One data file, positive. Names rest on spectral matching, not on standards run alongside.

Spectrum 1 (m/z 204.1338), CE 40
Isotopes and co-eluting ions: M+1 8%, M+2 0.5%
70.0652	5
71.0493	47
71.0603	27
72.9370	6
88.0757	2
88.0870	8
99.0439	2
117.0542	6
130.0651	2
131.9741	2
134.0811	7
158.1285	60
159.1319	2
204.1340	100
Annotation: Likely formula C8H17N3O3 ([M+H]+, ion C8H18N3O3+). Estimated probability 0.93. Observed at 228 s.
Possible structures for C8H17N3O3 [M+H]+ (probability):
- CN=C(NC)NCCCC(O)C(=O)O (in silico) (0.22)
- not listed (0.78)
Peaks:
- 204.1340: C8H18N3O3+ precursor
- 158.1285: C7H16N3O+ (loss of CH2O2)
- 134.0811: C5H12NO3+ (loss of C3H6N2)
- 117.0542: C5H9O3+ (loss of C3H9N3)
- 88.0870: C3H10N3+
- 71.0603: C3H7N2+
- 71.0493: C4H7O+
- 70.0652: C4H8N+

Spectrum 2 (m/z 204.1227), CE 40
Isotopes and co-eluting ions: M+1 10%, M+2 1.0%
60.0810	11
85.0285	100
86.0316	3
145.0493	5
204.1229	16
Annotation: C9H18NO4, seen as [M]+. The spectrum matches Acetylcarnitine, CC(=O)OC(CC(=O)O)C[N+](C)(C)C (MSI level 2). In shorthand, CAR 2:0. (Lipids and lipid-like molecules > Fatty Acyls). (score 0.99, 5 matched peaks). Observed at 294 s.
Peaks:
- 204.1229: C9H18NO4+ precursor
- 145.0493: C6H9O4+ (piece *CC(CC(=O)O)OC(C)=O)
- 85.0285: C4H5O2+ acylcarnitine marker
- 60.0810: C3H10N+ protonated trimethylamine

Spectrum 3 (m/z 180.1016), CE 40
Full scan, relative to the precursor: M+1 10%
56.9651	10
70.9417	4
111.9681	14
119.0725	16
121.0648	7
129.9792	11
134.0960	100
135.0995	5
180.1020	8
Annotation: Likely formula C10H13NO2 ([M+H]+, ion C10H14NO2+). Estimated probability 0.97. Observed at 390 s.
Peaks:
- 180.1020: C10H14NO2+ precursor
- 134.0960: C9H12N+ (loss of CH2O2)
- 121.0648: C8H9O+ (loss of C2H5NO)
- 119.0725: C8H9N+•

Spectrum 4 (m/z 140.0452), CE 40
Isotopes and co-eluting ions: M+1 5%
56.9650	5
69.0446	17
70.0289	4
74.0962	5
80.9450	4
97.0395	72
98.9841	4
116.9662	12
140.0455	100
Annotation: Likely formula C5H5N3O2 ([M+H]+, ion C5H6N3O2+). Estimated probability 0.96. Observed at 382 s.
Possible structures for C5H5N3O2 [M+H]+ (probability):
- 5-Formyl-cytosine, Nc1[nH]c(=O)ncc1C=O (0.33)
- 5-methanimidoyl-1H-pyrimidine-2,4-dione, N=Cc1c[nH]c(=O)[nH]c1=O (0.05)
- 5-hydroxy-3,4-dihydro-1H-pyrrolo[2,3-d]imidazol-2-one, O=c1[nH]c2cc(O)[nH]c2[nH]1 (0.04)
- not listed (0.58)
Peaks:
- 140.0455: C5H6N3O2+ precursor
- 97.0395: C4H5N2O+ (loss of HNCO)
- 70.0289: C3H4NO+ (loss of C2H2N2O)
- 69.0446: C3H5N2+ (loss of C2HNO2)

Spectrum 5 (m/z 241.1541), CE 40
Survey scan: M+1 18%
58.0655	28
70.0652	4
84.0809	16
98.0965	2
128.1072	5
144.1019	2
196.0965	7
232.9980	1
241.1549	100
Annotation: Ion formula C12H21N2O3+; adduct and structure open. Likely class: Carboxylic acids and derivatives. Estimated probability 1.00. Observed at 375 s.
Possible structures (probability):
- N,N-dimethyl-prolyl-proline, C[N+]1(C)CCCC1C(=O)N1CCCC1C(=O)O as [M]+ (0.30)
- CN(C)CCC=CC(=O)N1CCCC1C(=O)O as [M+H]+ (in silico) (0.03)
- not listed (0.67)
Peaks:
- 241.1549: C12H21N2O3+ precursor
- 196.0965: C10H14NO3+ (loss of C2H7N)
- 144.1019: C7H14NO2+ (loss of C5H7NO)
- 128.1072: C7H14NO+
- 98.0965: C6H12N+
- 84.0809: C5H10N+
- 70.0652: C4H8N+
- 58.0655: C3H8N+

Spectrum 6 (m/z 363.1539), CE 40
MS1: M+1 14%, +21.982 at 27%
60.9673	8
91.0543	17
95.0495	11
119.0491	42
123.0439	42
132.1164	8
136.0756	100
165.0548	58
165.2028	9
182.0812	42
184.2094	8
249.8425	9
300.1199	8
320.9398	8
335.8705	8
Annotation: Ion formula C18H23N2O6+; adduct and structure open. Likely class: Carboxylic acids and derivatives. Estimated probability 1.00. Observed at 206 s.
Possible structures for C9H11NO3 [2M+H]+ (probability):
- Tyrosine, NC(Cc1ccc(O)cc1)C(=O)O (0.30)
- not listed (0.70)
Peaks:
- 182.0812: C9H12NO3+
- 165.0548: C9H9O3+
- 136.0756: C8H10NO+
- 123.0439: C7H7O2+
- 119.0491: C8H7O+
- 95.0495: C6H7O+
- 91.0543: C7H7+

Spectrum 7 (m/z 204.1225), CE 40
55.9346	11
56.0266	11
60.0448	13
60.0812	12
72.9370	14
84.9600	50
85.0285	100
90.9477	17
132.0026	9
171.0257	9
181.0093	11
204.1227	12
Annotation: Ion formula C9H18NO4+; adduct and structure open. Estimated probability 0.98. Observed at 349 s.
Peaks:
- 204.1227: C9H18NO4+ precursor
- 85.0285: C4H5O2+
- 60.0812: C3H10N+
- 60.0448: C2H6NO+

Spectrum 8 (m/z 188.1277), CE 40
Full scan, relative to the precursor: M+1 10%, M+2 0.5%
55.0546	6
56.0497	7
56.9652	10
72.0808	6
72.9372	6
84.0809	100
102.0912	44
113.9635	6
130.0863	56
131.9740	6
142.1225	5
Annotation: Likely formula C9H17NO3 ([M+H]+, ion C9H18NO3+). Likely class: Carboxylic acids and derivatives. Estimated probability 0.97. Observed at 183 s.
Possible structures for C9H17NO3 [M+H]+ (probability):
- CCC(NC(C)CC(C)=O)C(=O)O (in silico) (0.20)
- CC(=O)CC(C)NC(C)(C)C(=O)O (0.12)
- 3-methyl-2-(3-oxobutylamino)butanoic acid, CC(=O)CCNC(C(=O)O)C(C)C (0.03)
- not listed (0.65)
Peaks:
- 142.1225: C8H16NO+ (loss of CH2O2)
- 130.0863: C6H12NO2+ (loss of C3H6O)
- 102.0912: C5H12NO+ (loss of C4H6O2)
- 84.0809: C5H10N+
- 72.0808: C4H10N+
- 56.0497: C3H6N+
- 55.0546: C4H7+

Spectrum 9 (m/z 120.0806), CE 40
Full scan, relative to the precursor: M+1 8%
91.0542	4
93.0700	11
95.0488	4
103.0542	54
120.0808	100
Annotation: Ion formula C8H10N+; adduct and structure open. Possibly formed in the source. Estimated probability 1.00. Observed at 375 s.
Peaks:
- 120.0808: C8H10N+ precursor
- 103.0542: C8H7+ (loss of NH3)
- 93.0700: C7H9+ (loss of HCN)
- 91.0542: C7H7+ (loss of CH3N)

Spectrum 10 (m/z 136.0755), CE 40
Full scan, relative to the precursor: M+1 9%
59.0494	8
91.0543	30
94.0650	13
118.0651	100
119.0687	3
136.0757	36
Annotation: Ion formula C8H10NO+; adduct and structure open. Likely class: Organooxygen compounds. Possibly formed in the source. Estimated probability 1.00. Observed at 390 s.
Peaks:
- 136.0757: C8H10NO+ precursor
- 118.0651: C8H8N+ (loss of H2O)
- 94.0650: C6H8N+ (loss of C2H2O)
- 91.0543: C7H7+ (loss of CH3NO)
- 59.0494: C3H7O+ (loss of C5H3N)

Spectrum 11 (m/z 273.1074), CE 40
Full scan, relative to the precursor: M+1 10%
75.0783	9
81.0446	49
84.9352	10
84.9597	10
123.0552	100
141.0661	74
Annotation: Likely formula C11H16N2O6 ([M+H]+, ion C11H17N2O6+). Estimated probability 0.98. Observed at 195 s.
Possible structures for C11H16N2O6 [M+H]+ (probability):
- O=C(O)CCc1cn(C2OC(CO)C(O)C2O)cn1 (in silico) (0.18)
- not listed (0.82)
Peaks:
- 141.0661: C6H9N2O2+
- 123.0552: C6H7N2O+
- 81.0446: C4H5N2+

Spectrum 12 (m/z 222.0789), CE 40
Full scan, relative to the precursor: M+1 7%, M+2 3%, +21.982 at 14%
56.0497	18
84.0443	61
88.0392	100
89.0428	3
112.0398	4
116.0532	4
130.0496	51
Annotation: Likely formula C8H15NO4S ([M+H]+, ion C8H16NO4S+). Likely class: Carboxylic acids and derivatives. Estimated probability 0.98. Observed at 351 s.
Possible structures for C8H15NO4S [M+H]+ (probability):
- N-Acetyl-S- (3-hydroxypropyl)-cysteine, CC(=O)NC(CSCCCO)C(=O)O (0.30)
- N-Acetyl-S-(2-hydroxypropyl)-cysteine, CC(=O)NC(CSCC(C)O)C(=O)O (0.30)
- not listed (0.40)
Peaks:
- 130.0496: C5H8NO3+ (loss of C3H8OS)
- 88.0392: C3H6NO2+
- 84.0443: C4H6NO+
- 56.0497: C3H6N+

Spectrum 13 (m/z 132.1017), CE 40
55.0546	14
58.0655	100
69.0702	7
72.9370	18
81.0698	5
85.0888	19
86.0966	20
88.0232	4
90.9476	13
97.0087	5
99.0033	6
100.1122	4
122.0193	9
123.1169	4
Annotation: Ion formula C6H14NO2+; adduct and structure open. Estimated probability 0.99. Observed at 365 s.
Peaks:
- 86.0966: C5H12N+ (loss of CH2O2)
- 69.0702: C5H9+ (loss of CH5NO2)
- 58.0655: C3H8N+ (loss of C3H6O2)
- 55.0546: C4H7+ (loss of C2H7NO2)

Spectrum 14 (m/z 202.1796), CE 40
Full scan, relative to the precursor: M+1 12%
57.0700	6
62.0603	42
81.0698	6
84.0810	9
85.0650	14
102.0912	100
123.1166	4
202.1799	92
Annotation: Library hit: 4-Hydroxy-1-(2-hydroxyethyl)-2,2,6,6-tetramethylpiperidine; C11H23NO2; [M+H]+; OCCN1C(C)(C)CC(O)CC1(C)C. Observed at 362 s.
Peaks:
- 202.1799: C11H24NO2+ precursor
- 123.1166: C9H15+ (loss of C2H9NO2)
- 102.0912: C5H12NO+
- 85.0650: C5H9O+
- 84.0810: C5H10N+ tetrahydropyridinium (piperidine type)
- 81.0698: C6H9+
- 62.0603: C2H8NO+
- 57.0700: C4H9+

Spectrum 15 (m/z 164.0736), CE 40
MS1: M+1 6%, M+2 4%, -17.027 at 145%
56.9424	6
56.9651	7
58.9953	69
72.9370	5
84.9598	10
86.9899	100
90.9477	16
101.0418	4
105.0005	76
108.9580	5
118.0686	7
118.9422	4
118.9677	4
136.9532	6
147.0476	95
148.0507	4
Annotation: Ion formula C6H14NO2S+; adduct and structure open. Likely class: Carboxylic acids and derivatives. Estimated probability 1.00. Observed at 224 s.
Peaks:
- 147.0476: C6H11O2S+ (loss of NH3)
- 118.0686: C5H12NS+ (loss of CH2O2)
- 105.0005: C3H5O2S+ (loss of C3H9N)
- 86.9899: C3H3OS+ (loss of C3H11NO)
- 58.9953: C2H3S+

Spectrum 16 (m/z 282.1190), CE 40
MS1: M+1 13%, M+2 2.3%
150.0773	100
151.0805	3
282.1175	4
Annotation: Ion formula C11H16N5O4+; adduct and structure open. Likely class: Purine nucleosides. Estimated probability 0.97. Observed at 220 s.
Peaks:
- 282.1175: C11H16N5O4+ precursor
- 150.0773: C6H8N5+

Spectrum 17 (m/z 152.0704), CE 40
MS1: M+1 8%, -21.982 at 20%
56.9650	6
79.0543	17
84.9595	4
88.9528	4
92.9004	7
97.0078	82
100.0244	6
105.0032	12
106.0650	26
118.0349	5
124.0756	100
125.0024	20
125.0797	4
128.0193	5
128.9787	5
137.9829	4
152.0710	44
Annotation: Ion formula C8H10NO2+; adduct and structure open. Estimated probability 0.97. Observed at 338 s.
Possible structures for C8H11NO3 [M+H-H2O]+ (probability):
- pyridoxine, Cc1ncc(CO)c(CO)c1O (0.30)
- not listed (0.70)
Peaks:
- 152.0710: C8H10NO2+ precursor
- 124.0756: C7H10NO+ (loss of CO)
- 106.0650: C7H8N+ (loss of CH2O2)
- 79.0543: C6H7+ (loss of C2H3NO2)

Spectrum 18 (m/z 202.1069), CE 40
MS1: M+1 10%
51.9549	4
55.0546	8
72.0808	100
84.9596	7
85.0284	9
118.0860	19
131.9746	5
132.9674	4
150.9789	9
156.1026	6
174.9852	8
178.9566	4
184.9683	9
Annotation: Likely formula C9H15NO4 ([M+H]+, ion C9H16NO4+). Likely class: Carboxylic acids and derivatives. Estimated probability 0.98. Observed at 174 s.
Possible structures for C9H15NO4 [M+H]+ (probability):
- 3-methyl-2-(3-oxobutanoylamino)butanoic acid, CC(=O)CC(=O)NC(C(=O)O)C(C)C (0.27)
- 4-[(2S)-2-amino-3-methylbutanoyl]oxybut-2-enoic acid, CC(C)C(N)C(=O)OCC=CC(=O)O (0.11)
- not listed (0.62)
Peaks:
- 156.1026: C8H14NO2+ (loss of CH2O2)
- 118.0860: C5H12NO2+ (loss of C4H4O2)
- 85.0284: C4H5O2+
- 72.0808: C4H10N+
- 55.0546: C4H7+

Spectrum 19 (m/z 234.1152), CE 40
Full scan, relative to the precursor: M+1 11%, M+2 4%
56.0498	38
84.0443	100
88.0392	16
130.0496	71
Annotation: Ion formula probably C10H20NO3S+. Likely class: Carboxylic acids and derivatives. Estimated probability 0.73. Observed at 369 s.
Possible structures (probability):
- CCCC[S+](C)CC(NC(C)=O)C(=O)O as [M]+ (in silico) (0.13)
- 2-acetamido-3-pentylsulfanylpropanoic acid, CCCCCSCC(NC(C)=O)C(=O)O as [M+H]+ (0.03)
- not listed (0.84)
Peaks:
- 130.0496: C5H8NO3+
- 88.0392: C3H6NO2+
- 84.0443: C4H6NO+
- 56.0498: C3H6N+

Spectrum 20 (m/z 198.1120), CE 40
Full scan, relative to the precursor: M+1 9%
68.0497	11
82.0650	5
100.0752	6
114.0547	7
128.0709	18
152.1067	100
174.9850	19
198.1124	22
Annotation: Ion formula C10H16NO3+; adduct and structure open. Estimated probability 0.96. Observed at 173 s.
Peaks:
- 198.1124: C10H16NO3+ precursor
- 152.1067: C9H14NO+ (loss of CH2O2)
- 128.0709: C6H10NO2+ (loss of C4H6O)
- 114.0547: C5H8NO2+ (loss of C5H8O)
- 100.0752: C5H10NO+ (loss of C5H6O2)
- 82.0650: C5H8N+
- 68.0497: C4H6N+

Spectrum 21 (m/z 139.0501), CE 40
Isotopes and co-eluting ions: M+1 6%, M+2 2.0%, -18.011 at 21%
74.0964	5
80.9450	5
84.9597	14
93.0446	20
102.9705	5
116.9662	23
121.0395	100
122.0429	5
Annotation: Likely formula C6H6N2O2 ([M+H]+, ion C6H7N2O2+). Estimated probability 0.97. Observed at 173 s.
Possible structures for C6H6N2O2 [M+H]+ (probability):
- 2-aminonicotinic acid, Nc1ncccc1C(=O)O (0.30)
- Urocanic acid, O=C(O)C=Cc1cnc[nH]1 (0.11)
- not listed (0.59)
Peaks:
- 121.0395: C6H5N2O+ (loss of H2O)
- 93.0446: C5H5N2+ (loss of CH2O2)

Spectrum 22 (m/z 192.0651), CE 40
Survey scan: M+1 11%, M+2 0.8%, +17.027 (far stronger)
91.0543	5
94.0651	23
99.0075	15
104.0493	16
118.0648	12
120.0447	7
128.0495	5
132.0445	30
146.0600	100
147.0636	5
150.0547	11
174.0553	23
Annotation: Ion formula C10H10NO3+; adduct and structure open. Estimated probability 1.00. Observed at 390 s.
Peaks:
- 174.0553: C10H8NO2+ (loss of H2O)
- 150.0547: C8H8NO2+ (loss of C2H2O)
- 146.0600: C9H8NO+ (loss of CH2O2)
- 132.0445: C8H6NO+ (loss of C2H4O2)
- 128.0495: C9H6N+ (loss of CH2O2 + H2O)
- 120.0447: C7H6NO+ (loss of C3H4O2)
- 118.0648: C8H8N+ (loss of C2H2O3)
- 104.0493: C7H6N+ (loss of C3H4O3)
- 99.0075: C4H3O3+ (loss of C6H7N)
- 94.0651: C6H8N+ (loss of C4H2O3)
- 91.0543: C7H7+

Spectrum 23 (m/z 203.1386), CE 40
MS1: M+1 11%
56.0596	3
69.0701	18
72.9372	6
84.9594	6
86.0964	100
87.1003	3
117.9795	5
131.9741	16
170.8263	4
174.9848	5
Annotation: Ion formula C9H19N2O3+; adduct and structure open. Likely class: Carboxylic acids and derivatives. Estimated probability 0.98. Observed at 265 s.
Possible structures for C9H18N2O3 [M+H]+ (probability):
- Leu-ala, CC(C)CC(N)C(=O)NC(C)C(=O)O (0.31)
- Ala-Ile, CCC(C)C(NC(=O)C(C)N)C(=O)O (0.09)
- H-ile-ala-oh, CCC(C)C(N)C(=O)NC(C)C(=O)O (0.06)
- 2-[[(2S)-2-aminohexanoyl]amino]propanoic acid, CCCCC(N)C(=O)NC(C)C(=O)O (0.04)
- not listed (0.50)
Peaks:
- 86.0964: C5H12N+
- 69.0701: C5H9+

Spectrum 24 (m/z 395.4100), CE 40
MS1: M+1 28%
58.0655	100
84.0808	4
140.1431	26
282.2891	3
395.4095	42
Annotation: C24H50N4, seen as [M+H]+. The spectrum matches HALS: 61260-55-7, CC1(C)CC(NCCCCCCNC2CC(C)(C)NC(C)(C)C2)CC(C)(C)N1 (MSI level 2). Regioisomers cannot be ruled out by MS2. (Organoheterocyclic compounds). Observed at 358 s.
Peaks:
- 395.4095: C24H51N4+ precursor
- 140.1431: C9H18N+ (piece *C1CC(C)(C)NC(C)(C)C1)
- 84.0808: C5H10N+ tetrahydropyridinium (piperidine type)
- 58.0655: C3H8N+

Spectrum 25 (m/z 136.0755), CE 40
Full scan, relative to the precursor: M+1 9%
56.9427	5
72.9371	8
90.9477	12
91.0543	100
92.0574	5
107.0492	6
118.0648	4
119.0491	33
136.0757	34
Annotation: Ion formula C8H10NO+; adduct and structure open. Possibly formed in the source. Estimated probability 1.00. Observed at 203 s.
Peaks:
- 136.0757: C8H10NO+ precursor
- 119.0491: C8H7O+ (loss of NH3)
- 118.0648: C8H8N+ (loss of H2O)
- 107.0492: C7H7O+ (loss of CH3N)
- 91.0543: C7H7+ (loss of CH3NO)

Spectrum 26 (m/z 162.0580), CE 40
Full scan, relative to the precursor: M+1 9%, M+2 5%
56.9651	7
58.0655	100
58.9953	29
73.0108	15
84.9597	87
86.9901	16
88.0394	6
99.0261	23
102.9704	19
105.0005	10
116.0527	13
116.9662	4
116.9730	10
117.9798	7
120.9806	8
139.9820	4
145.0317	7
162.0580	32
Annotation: Likely formula C6H11NO2S ([M+H]+, ion C6H12NO2S+). Likely class: Carboxylic acids and derivatives. Estimated probability 0.94. Observed at 175 s.
Possible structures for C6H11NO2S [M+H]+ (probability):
- 2-ethyl-1,3-thiazolidine-4-carboxylic acid, CCC1NC(C(=O)O)CS1 (0.21)
- CC1(C)NC(C(=O)O)CS1 (0.20)
- not listed (0.59)
Peaks:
- 162.0580: C6H12NO2S+ precursor
- 145.0317: C6H9O2S+ (loss of NH3)
- 116.0527: C5H10NS+ (loss of CH2O2)
- 105.0005: C3H5O2S+ (loss of C3H7N)
- 99.0261: C5H7S+ (loss of CH5NO2)
- 88.0394: C3H6NO2+ (loss of C3H6S)
- 86.9901: C3H3OS+ (loss of C3H9NO)
- 73.0108: C3H5S+ (loss of C3H7NO2)
- 58.9953: C2H3S+
- 58.0655: C3H8N+

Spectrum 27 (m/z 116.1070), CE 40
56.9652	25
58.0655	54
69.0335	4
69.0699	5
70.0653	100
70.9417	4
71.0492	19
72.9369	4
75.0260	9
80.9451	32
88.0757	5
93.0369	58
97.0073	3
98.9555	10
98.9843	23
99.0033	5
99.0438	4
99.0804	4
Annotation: Ion formula C6H14NO+; adduct and structure open. Estimated probability 0.91. Observed at 185 s.
Peaks:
- 88.0757: C4H10NO+ (loss of C2H4)
- 71.0492: C4H7O+ (loss of C2H7N)
- 70.0653: C4H8N+ (loss of C2H6O)
- 69.0699: C5H9+ (loss of CH5NO)
- 58.0655: C3H8N+ (loss of C3H6O)

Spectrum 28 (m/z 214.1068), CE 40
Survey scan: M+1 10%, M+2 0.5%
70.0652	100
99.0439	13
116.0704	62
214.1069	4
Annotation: Ion formula C10H16NO4+; adduct and structure open. Likely class: Carboxylic acids and derivatives. Estimated probability 0.99. Observed at 230 s.
Peaks:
- 214.1069: C10H16NO4+ precursor
- 116.0704: C5H10NO2+ (loss of C5H6O2)
- 99.0439: C5H7O2+
- 70.0652: C4H8N+

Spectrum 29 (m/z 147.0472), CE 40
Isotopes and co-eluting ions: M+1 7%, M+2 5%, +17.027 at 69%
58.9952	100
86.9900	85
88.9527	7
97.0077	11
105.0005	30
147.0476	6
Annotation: Ion formula C6H11O2S+; adduct and structure open. Estimated probability 1.00. Observed at 224 s.
Peaks:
- 147.0476: C6H11O2S+ precursor
- 105.0005: C3H5O2S+ (loss of C3H6)
- 86.9900: C3H3OS+ (loss of C3H8O)
- 58.9952: C2H3S+ (loss of C4H8O2)

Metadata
Species: Canis lupus familiaris
Instrument: Thermo Q Exactive Orbitrap
Material: serum
Sample: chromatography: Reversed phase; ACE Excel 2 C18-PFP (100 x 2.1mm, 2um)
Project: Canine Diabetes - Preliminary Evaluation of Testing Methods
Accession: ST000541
